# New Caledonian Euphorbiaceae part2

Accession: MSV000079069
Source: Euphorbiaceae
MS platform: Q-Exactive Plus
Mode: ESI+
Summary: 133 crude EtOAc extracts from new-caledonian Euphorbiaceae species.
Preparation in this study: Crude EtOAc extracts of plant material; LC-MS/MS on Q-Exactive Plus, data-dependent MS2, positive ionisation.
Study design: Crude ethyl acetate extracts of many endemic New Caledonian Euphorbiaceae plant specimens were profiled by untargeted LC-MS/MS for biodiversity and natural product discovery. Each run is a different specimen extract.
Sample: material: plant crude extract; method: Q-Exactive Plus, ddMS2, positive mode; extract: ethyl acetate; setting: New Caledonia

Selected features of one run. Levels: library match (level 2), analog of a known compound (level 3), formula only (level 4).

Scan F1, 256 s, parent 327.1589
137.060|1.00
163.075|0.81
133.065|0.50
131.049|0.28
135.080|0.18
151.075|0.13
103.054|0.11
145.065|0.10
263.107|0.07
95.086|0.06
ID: C20H26O6, seen as [M+H-2H2O]+. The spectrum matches Secoisolariciresinol, COc1cc(CC(CO)C(CO)Cc2ccc(O)c(OC)c2)ccc1O (MSI level 2). Belongs to Lignans, neolignans and related compounds > Dibenzylbutane lignans.
Assigned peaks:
- m/z 263.107 C18H15O2+
- m/z 163.075 C10H11O2+
- m/z 151.075 C9H11O2+
- m/z 145.065 C10H9O+
- m/z 137.060 C8H9O2+ (*Cc1ccc(O)c(OC)c1)
- m/z 135.080 C9H11O+
- m/z 133.065 C9H9O+
- m/z 131.049 C9H7O+
- m/z 103.054 C8H7+

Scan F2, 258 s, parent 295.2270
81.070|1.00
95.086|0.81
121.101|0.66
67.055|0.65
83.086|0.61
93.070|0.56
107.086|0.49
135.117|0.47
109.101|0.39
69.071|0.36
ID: C18H30O3, [M+H]+: FA 18:3;O or an isomer (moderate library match). The places of the oxygens and of any double bond are not determined. Class: fatty acid.
Assigned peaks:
- m/z 109.101 C8H13+
- m/z 107.086 C8H11+
- m/z 95.086 C7H11+
- m/z 93.070 C7H9+
- m/z 83.086 C6H11+
- m/z 81.070 C6H9+
- m/z 69.071 C5H9+
- m/z 67.055 C5H7+

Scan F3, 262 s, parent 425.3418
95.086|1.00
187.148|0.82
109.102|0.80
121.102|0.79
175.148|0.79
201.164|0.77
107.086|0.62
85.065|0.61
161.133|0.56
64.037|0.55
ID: No annotation.

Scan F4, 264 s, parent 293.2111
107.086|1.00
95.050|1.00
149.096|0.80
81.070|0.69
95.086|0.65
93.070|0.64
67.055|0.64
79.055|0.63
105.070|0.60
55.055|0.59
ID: Lipid FA 18:3;O2 (C18H30O4, [M+H-H2O]+), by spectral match. (fatty acid).
Assigned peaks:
- m/z 149.096 C10H13O+
- m/z 107.086 C8H11+
- m/z 105.070 C8H9+
- m/z 95.086 C7H11+
- m/z 95.050 C6H7O+
- m/z 93.070 C7H9+
- m/z 81.070 C6H9+
- m/z 79.055 C6H7+
- m/z 67.055 C5H7+
- m/z 55.055 C4H7+

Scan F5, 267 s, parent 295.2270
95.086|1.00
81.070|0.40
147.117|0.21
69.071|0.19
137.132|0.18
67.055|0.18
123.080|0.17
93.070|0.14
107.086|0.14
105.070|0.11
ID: C18H30O3, [M+H]+: FA 18:3;O or an isomer (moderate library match). Compound class: fatty acid.
Assigned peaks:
- m/z 123.080 C8H11O+
- m/z 107.086 C8H11+
- m/z 105.070 C8H9+
- m/z 95.086 C7H11+
- m/z 93.070 C7H9+
- m/z 81.070 C6H9+
- m/z 69.071 C5H9+
- m/z 67.055 C5H7+

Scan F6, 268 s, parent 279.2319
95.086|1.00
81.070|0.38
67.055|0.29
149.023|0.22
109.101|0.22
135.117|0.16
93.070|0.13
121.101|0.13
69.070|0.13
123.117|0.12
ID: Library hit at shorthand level: FA 18:2;O | C18H32O3 | [M+H-H2O]+. Class: fatty acid.
Assigned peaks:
- m/z 109.101 C8H13+
- m/z 95.086 C7H11+
- m/z 93.070 C7H9+
- m/z 81.070 C6H9+
- m/z 69.070 C5H9+
- m/z 67.055 C5H7+

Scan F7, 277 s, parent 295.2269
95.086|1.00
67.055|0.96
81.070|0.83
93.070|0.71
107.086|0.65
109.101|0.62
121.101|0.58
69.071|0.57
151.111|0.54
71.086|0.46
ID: Lipid FA 18:3;O (C18H30O3, [M+H]+), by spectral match. Class: fatty acid.
Assigned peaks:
- m/z 151.111 C10H15O+
- m/z 109.101 C8H13+
- m/z 107.086 C8H11+
- m/z 95.086 C7H11+
- m/z 93.070 C7H9+
- m/z 81.070 C6H9+
- m/z 71.086 C5H11+
- m/z 69.071 C5H9+
- m/z 67.055 C5H7+

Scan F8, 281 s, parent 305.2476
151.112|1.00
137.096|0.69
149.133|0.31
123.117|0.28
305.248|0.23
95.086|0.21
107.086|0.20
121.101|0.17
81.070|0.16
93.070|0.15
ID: [M+H]+ of C20H32O2. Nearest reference: FA 20:4; the fit is partial. The chain is known only by its carbons and double bonds. Class: fatty acid.
Assigned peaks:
- m/z 305.248 C20H33O2+ (precursor)
- m/z 151.112 C10H15O+
- m/z 107.086 C8H11+
- m/z 95.086 C7H11+
- m/z 93.070 C7H9+
- m/z 81.070 C6H9+
